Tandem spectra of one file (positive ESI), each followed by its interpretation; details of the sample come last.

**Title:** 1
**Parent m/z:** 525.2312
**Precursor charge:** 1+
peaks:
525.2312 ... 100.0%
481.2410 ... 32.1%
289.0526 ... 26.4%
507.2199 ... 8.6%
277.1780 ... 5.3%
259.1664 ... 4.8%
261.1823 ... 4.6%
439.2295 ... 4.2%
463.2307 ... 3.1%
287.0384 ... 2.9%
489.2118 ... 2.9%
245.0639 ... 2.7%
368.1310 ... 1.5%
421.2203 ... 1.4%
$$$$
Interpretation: Ion C24H38NaO11+, likely [M+Na]+ of C24H38O11; structure open. Estimated probability 0.92. Elutes at 325 s.
Fragment ions: 525.2312 = precursor; 507.2199 = C24H36NaO10+ (loss of H2O); 481.2410 = C23H38NaO9+ (loss of CO2); 463.2307 = C23H36NaO8+ (loss of CH2O3); 439.2295 = C21H36NaO8+ (loss of C3H2O3); 421.2203 = C21H34NaO7+; 289.0526 = C9H14NaO9+; 287.0384 = C9H12NaO9+; 277.1780 = C15H26NaO3+; 261.1823 = C15H26NaO2+; 259.1664 = C15H24NaO2+; 245.0639 = C8H14NaO7+

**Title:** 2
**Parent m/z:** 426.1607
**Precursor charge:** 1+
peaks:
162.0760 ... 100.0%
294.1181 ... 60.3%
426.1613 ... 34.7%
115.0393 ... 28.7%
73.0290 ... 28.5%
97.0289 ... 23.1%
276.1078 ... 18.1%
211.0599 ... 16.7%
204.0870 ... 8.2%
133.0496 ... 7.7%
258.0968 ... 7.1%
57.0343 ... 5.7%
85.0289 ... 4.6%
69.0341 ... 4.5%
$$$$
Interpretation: Ion formula C16H28NO12+; adduct and structure open. Estimated probability 0.93. Elutes at 325 s.
Fragment ions: 426.1613 = precursor; 294.1181 = C11H20NO8+; 276.1078 = C11H18NO7+; 258.0968 = C11H16NO6+; 211.0599 = C10H11O5+; 204.0870 = C8H14NO5+; 162.0760 = C6H12NO4+; 133.0496 = C5H9O4+; 115.0393 = C5H7O3+; 97.0289 = C5H5O2+; 85.0289 = C4H5O2+; 73.0290 = C3H5O2+; 69.0341 = C4H5O+; 57.0343 = C3H5O+

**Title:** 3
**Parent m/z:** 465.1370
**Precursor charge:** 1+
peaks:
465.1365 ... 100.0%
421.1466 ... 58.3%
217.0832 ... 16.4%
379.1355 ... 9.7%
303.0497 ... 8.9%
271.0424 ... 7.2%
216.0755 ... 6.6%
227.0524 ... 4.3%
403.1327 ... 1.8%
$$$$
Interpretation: Ion C20H26NaO11+, likely [M+Na]+ of C20H26O11; structure open. Estimated probability 0.96. Elutes at 324 s.
Fragment ions: 465.1365 = precursor; 421.1466 = C19H26NaO9+ (loss of CO2); 379.1355 = C17H24NaO8+ (loss of C3H2O3); 303.0497 = C13H12NaO7+; 271.0424 = C9H12NaO8+; 227.0524 = C8H12NaO6+; 217.0832 = C11H14NaO3+; 216.0755 = C11H13NaO3+•
Candidates for C20H26O11 [M+Na]+, with the chance of each: 18% CC=Cc1cc(OC)c(OC2OC(COC(=O)CC(=O)O)C(O)C(O)C2O)c(OC)c1 (in silico); 82% none of these

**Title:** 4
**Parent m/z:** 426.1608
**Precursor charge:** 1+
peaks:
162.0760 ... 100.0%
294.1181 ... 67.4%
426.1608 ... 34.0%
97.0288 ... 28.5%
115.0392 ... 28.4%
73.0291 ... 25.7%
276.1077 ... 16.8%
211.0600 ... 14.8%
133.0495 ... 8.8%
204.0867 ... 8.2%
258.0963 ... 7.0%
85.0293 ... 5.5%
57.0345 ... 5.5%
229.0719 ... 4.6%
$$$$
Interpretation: Ion formula C16H28NO12+; adduct and structure open. Estimated probability 0.93. Elutes at 329 s.
Fragment ions: 426.1608 = precursor; 294.1181 = C11H20NO8+; 276.1077 = C11H18NO7+; 229.0719 = C10H13O6+; 211.0600 = C10H11O5+; 204.0867 = C8H14NO5+; 162.0760 = C6H12NO4+; 133.0495 = C5H9O4+; 115.0392 = C5H7O3+; 97.0288 = C5H5O2+; 85.0293 = C4H5O2+; 73.0291 = C3H5O2+; 57.0345 = C3H5O+

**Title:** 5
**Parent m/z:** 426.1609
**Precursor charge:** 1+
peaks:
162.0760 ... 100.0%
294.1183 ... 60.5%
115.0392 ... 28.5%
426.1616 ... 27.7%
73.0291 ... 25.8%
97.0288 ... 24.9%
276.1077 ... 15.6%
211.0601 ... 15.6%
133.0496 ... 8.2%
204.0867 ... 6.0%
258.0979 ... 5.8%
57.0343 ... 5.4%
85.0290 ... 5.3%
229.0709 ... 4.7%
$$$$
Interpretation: Ion formula C16H28NO12+; adduct and structure open. Estimated probability 0.93. Elutes at 327 s.
Fragment ions: 426.1616 = precursor; 294.1183 = C11H20NO8+; 276.1077 = C11H18NO7+; 258.0979 = C11H16NO6+; 229.0709 = C10H13O6+; 211.0601 = C10H11O5+; 204.0867 = C8H14NO5+; 162.0760 = C6H12NO4+; 133.0496 = C5H9O4+; 115.0392 = C5H7O3+; 97.0288 = C5H5O2+; 85.0290 = C4H5O2+; 73.0291 = C3H5O2+; 57.0343 = C3H5O+

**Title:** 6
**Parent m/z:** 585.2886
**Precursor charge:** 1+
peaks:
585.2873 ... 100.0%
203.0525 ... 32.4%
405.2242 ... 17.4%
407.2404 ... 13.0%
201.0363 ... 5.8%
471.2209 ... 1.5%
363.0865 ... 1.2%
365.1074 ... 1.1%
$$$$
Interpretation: Ion C27H46NaO12+, likely [M+Na]+ of C27H46O12; structure open. Likely class: Prenol lipids. Estimated probability 0.99. Elutes at 324 s.
Fragment ions: 585.2873 = precursor; 471.2209 = C21H36NaO10+; 407.2404 = C21H36NaO6+; 405.2242 = C21H34NaO6+; 203.0525 = C6H12NaO6+

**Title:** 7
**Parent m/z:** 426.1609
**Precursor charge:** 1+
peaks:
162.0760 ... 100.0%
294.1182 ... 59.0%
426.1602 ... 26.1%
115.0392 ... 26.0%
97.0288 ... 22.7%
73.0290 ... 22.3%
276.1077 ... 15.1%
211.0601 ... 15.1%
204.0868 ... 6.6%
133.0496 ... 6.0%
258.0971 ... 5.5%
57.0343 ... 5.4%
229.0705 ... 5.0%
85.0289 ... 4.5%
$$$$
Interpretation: Ion formula C16H28NO12+; adduct and structure open. Estimated probability 0.93. Elutes at 324 s.
Fragment ions: 426.1602 = precursor; 294.1182 = C11H20NO8+; 276.1077 = C11H18NO7+; 258.0971 = C11H16NO6+; 229.0705 = C10H13O6+; 211.0601 = C10H11O5+; 204.0868 = C8H14NO5+; 162.0760 = C6H12NO4+; 133.0496 = C5H9O4+; 115.0392 = C5H7O3+; 97.0288 = C5H5O2+; 85.0289 = C4H5O2+; 73.0290 = C3H5O2+; 57.0343 = C3H5O+

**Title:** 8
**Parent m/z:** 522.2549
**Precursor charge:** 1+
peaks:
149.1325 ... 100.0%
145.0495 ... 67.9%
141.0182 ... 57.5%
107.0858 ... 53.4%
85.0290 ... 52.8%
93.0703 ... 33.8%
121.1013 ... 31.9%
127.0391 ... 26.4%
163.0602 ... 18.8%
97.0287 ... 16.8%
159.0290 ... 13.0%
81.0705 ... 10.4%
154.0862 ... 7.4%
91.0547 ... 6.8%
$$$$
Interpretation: Ion C23H40NO12+, likely [M+NH4]+ of C23H36O12; structure open. Estimated probability 1.00. Elutes at 324 s.
Fragment ions: 163.0602 = C6H11O5+; 159.0290 = C6H7O5+; 154.0862 = C8H12NO2+; 149.1325 = C11H17+; 145.0495 = C6H9O4+; 141.0182 = C6H5O4+; 127.0391 = C6H7O3+; 121.1013 = C9H13+; 107.0858 = C8H11+; 97.0287 = C5H5O2+; 93.0703 = C7H9+; 91.0547 = C7H7+; 85.0290 = C4H5O2+; 81.0705 = C6H9+

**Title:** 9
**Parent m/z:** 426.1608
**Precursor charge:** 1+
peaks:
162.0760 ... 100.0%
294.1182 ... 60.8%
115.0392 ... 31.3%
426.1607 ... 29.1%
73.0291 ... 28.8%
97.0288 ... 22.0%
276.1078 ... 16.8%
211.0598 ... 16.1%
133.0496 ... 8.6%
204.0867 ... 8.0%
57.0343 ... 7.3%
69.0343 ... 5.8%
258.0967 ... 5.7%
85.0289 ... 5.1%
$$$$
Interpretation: Ion formula C16H28NO12+; adduct and structure open. Estimated probability 0.93. Elutes at 326 s.
Fragment ions: 426.1607 = precursor; 294.1182 = C11H20NO8+; 276.1078 = C11H18NO7+; 258.0967 = C11H16NO6+; 211.0598 = C10H11O5+; 204.0867 = C8H14NO5+; 162.0760 = C6H12NO4+; 133.0496 = C5H9O4+; 115.0392 = C5H7O3+; 97.0288 = C5H5O2+; 85.0289 = C4H5O2+; 73.0291 = C3H5O2+; 69.0343 = C4H5O+; 57.0343 = C3H5O+

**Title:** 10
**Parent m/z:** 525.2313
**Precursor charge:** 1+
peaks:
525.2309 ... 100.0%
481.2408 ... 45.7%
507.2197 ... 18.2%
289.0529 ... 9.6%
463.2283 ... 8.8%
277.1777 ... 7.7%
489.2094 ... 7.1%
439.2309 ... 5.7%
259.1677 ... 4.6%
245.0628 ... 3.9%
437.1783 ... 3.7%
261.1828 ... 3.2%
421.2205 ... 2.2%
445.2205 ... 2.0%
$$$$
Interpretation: Ion C24H38NaO11+, likely [M+Na]+ of C24H38O11; structure open. Estimated probability 0.97. Elutes at 326 s.
Fragment ions: 525.2309 = precursor; 507.2197 = C24H36NaO10+ (loss of H2O); 481.2408 = C23H38NaO9+ (loss of CO2); 445.2205 = C23H34NaO7+ (loss of CH4O4); 439.2309 = C21H36NaO8+ (loss of C3H2O3); 437.1783 = C20H30NaO9+ (loss of C4H8O2); 421.2205 = C21H34NaO7+; 289.0529 = C9H14NaO9+; 277.1777 = C15H26NaO3+; 261.1828 = C15H26NaO2+; 259.1677 = C15H24NaO2+; 245.0628 = C8H14NaO7+

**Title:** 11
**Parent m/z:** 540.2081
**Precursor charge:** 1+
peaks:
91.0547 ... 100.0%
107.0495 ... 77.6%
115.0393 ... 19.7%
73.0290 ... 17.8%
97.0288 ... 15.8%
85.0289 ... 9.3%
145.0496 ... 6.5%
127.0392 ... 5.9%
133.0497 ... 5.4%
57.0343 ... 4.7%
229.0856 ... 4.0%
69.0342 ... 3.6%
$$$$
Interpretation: Ion C25H34NO12+, likely [M+NH4]+ of C25H30O12; structure open. Estimated probability 1.00. Elutes at 326 s.
Fragment ions: 229.0856 = C14H13O3+; 145.0496 = C6H9O4+; 133.0497 = C5H9O4+; 127.0392 = C6H7O3+; 115.0393 = C5H7O3+; 107.0495 = C7H7O+; 97.0288 = C5H5O2+; 91.0547 = C7H7+; 85.0289 = C4H5O2+; 73.0290 = C3H5O2+; 57.0343 = C3H5O+

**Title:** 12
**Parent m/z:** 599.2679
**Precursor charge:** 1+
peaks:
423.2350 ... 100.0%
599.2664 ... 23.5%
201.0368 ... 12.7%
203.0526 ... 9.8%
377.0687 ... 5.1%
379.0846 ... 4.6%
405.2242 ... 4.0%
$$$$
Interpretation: Ion C27H44NaO13+, likely [M+Na]+ of C27H44O13; structure open. Estimated probability 0.98. Elutes at 328 s.
Fragment ions: 599.2664 = precursor; 423.2350 = C21H36NaO7+; 379.0846 = C12H20NaO12+; 377.0687 = C12H18NaO12+; 203.0526 = C6H12NaO6+; 201.0368 = C6H10NaO6+

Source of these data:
Species: Albizia julibrissin
Acquired on: Orbitrap Fusion
Run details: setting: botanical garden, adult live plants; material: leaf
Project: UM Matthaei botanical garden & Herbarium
